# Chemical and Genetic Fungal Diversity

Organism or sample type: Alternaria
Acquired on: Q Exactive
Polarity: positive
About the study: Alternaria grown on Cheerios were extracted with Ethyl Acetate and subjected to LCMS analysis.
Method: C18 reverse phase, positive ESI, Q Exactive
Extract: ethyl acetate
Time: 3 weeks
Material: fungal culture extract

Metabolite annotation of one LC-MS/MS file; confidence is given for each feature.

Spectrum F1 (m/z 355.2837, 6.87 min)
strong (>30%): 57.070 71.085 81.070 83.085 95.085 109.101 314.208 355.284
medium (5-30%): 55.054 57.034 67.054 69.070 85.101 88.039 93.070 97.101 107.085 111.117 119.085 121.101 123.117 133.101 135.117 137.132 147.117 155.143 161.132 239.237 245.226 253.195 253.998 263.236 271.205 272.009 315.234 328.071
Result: Composition C21H39O4+; not identified further.
Assigned peaks: m/z 55.054 C4H7+ | m/z 57.034 C3H5O+ | m/z 57.070 C4H9+ | m/z 67.054 C5H7+ | m/z 69.070 C5H9+ | m/z 71.085 C5H11+ | m/z 81.070 C6H9+ | m/z 83.085 C6H11+ | m/z 85.101 C6H13+ | m/z 93.070 C7H9+ | m/z 95.085 C7H11+ | m/z 97.101 C7H13+ | m/z 107.085 C8H11+ | m/z 109.101 C8H13+ | m/z 111.117 C8H15+ | m/z 119.085 C9H11+ | m/z 121.101 C9H13+ | m/z 123.117 C9H15+ | m/z 133.101 C10H13+ | m/z 135.117 C10H15+ | m/z 137.132 C10H17+ | m/z 147.117 C11H15+ | m/z 155.143 C10H19O+ | m/z 161.132 C12H17+ | m/z 239.237 C16H31O+ | m/z 245.226 C18H29+ | m/z 253.195 C19H25+ | m/z 263.236 C18H31O+ loss of C3H8O3 | m/z 271.205 C19H27O+ loss of C2H12O3 | m/z 355.284 precursor

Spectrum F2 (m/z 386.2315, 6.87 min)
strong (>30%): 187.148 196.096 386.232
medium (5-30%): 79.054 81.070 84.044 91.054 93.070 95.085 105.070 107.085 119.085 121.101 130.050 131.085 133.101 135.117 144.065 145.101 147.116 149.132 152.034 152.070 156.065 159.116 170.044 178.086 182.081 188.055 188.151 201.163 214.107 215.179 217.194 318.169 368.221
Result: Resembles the [M+H]+ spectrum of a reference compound (CC=CC=CC1C=CC2CC(C)CCC2C1(C)C(=O)c1c(O)[nH]c(C(C)O)c1O, m/z 400.2482); the precursor differs by -CH2. Likely C23H31NO4, observed as [M+H]+. Treat the relationship as a lead only.
Assigned peaks: m/z 79.054 C6H7+ | m/z 81.070 C6H9+ | m/z 84.044 C4H6NO+ | m/z 91.054 C7H7+ | m/z 93.070 C7H9+ | m/z 95.085 C7H11+ | m/z 105.070 C8H9+ | m/z 107.085 C8H11+ | m/z 119.085 C9H11+ | m/z 121.101 C9H13+ | m/z 131.085 C10H11+ | m/z 133.101 C10H13+ | m/z 145.101 C11H13+ | m/z 147.116 C11H15+ | m/z 149.132 C11H17+ | m/z 152.034 C7H6NO3+ | m/z 152.070 C8H10NO2+ | m/z 156.065 C7H10NO3+ | m/z 159.116 C12H15+ | m/z 170.044 C7H8NO4+ | m/z 178.086 C10H12NO2+ | m/z 182.081 C9H12NO3+ | m/z 187.148 C14H19+ | m/z 196.096 C10H14NO3+ | m/z 201.163 C15H21+ | m/z 318.169 C18H24NO4+ loss of C5H8 | m/z 368.221 C23H30NO3+ loss of H2O | m/z 386.232 precursor

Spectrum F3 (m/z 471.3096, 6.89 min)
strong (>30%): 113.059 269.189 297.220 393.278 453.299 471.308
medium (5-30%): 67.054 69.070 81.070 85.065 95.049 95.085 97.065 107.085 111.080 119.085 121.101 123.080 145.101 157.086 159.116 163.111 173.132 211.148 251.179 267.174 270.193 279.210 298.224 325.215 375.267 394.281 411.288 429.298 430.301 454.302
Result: Composition C29H43O5+; not identified further. Likely class: Steroids and steroid derivatives.
Assigned peaks: m/z 67.054 C5H7+ | m/z 69.070 C5H9+ | m/z 81.070 C6H9+ | m/z 85.065 C5H9O+ | m/z 95.049 C6H7O+ | m/z 95.085 C7H11+ | m/z 97.065 C6H9O+ | m/z 107.085 C8H11+ | m/z 111.080 C7H11O+ | m/z 113.059 C6H9O2+ | m/z 119.085 C9H11+ | m/z 121.101 C9H13+ | m/z 123.080 C8H11O+ | m/z 145.101 C11H13+ | m/z 157.086 C8H13O3+ | m/z 159.116 C12H15+ | m/z 163.111 C11H15O+ | m/z 173.132 C13H17+ | m/z 211.148 C16H19+ | m/z 251.179 C19H23+ | m/z 267.174 C19H23O+ | m/z 269.189 C19H25O+ | m/z 279.210 C21H27+ | m/z 297.220 C21H29O+ | m/z 325.215 C22H29O2+ | m/z 375.267 C27H35O+ loss of C2H8O4 | m/z 393.278 C27H37O2+ loss of C2H6O3 | m/z 411.288 C27H39O3+ loss of C2H4O2 | m/z 429.298 C27H41O4+ loss of C2H2O | m/z 453.299 C29H41O4+ loss of H2O | m/z 471.308 precursor

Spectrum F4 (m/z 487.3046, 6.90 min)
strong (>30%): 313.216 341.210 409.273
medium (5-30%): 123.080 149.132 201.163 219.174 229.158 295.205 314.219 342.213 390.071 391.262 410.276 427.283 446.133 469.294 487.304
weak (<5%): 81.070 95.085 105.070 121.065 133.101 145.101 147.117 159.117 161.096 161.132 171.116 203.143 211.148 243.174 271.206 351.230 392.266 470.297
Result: Composition C29H43O6+; not identified further.
Assigned peaks: m/z 123.080 C8H11O+ | m/z 145.101 C11H13+ | m/z 149.132 C11H17+ | m/z 201.163 C15H21+ | m/z 211.148 C16H19+ | m/z 219.174 C15H23O+ | m/z 229.158 C16H21O+ | m/z 295.205 C21H27O+ | m/z 313.216 C21H29O2+ | m/z 341.210 C22H29O3+ | m/z 391.262 C27H35O2+ loss of C2H8O4 | m/z 409.273 C27H37O3+ loss of C2H6O3 | m/z 427.283 C27H39O4+ loss of C2H4O2 | m/z 469.294 C29H41O5+ loss of H2O | m/z 487.304 precursor

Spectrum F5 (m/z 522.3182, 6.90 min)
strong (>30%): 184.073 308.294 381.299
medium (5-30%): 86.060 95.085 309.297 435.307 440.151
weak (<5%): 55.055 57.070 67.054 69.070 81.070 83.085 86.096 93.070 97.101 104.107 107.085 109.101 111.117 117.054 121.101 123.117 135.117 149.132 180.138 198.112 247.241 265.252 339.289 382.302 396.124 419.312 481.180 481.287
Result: Composition C25H49NO8P+; not identified further. Likely class: Glycerophospholipids.
Assigned peaks: m/z 69.070 C5H9+ | m/z 81.070 C6H9+ | m/z 83.085 C6H11+ | m/z 86.060 C4H8NO+ | m/z 95.085 C7H11+ | m/z 104.107 C5H14NO+ | m/z 184.073 C5H15NO4P+ | m/z 198.112 C10H16NO3+ | m/z 308.294 C20H38NO+ | m/z 381.299 C23H41O4+
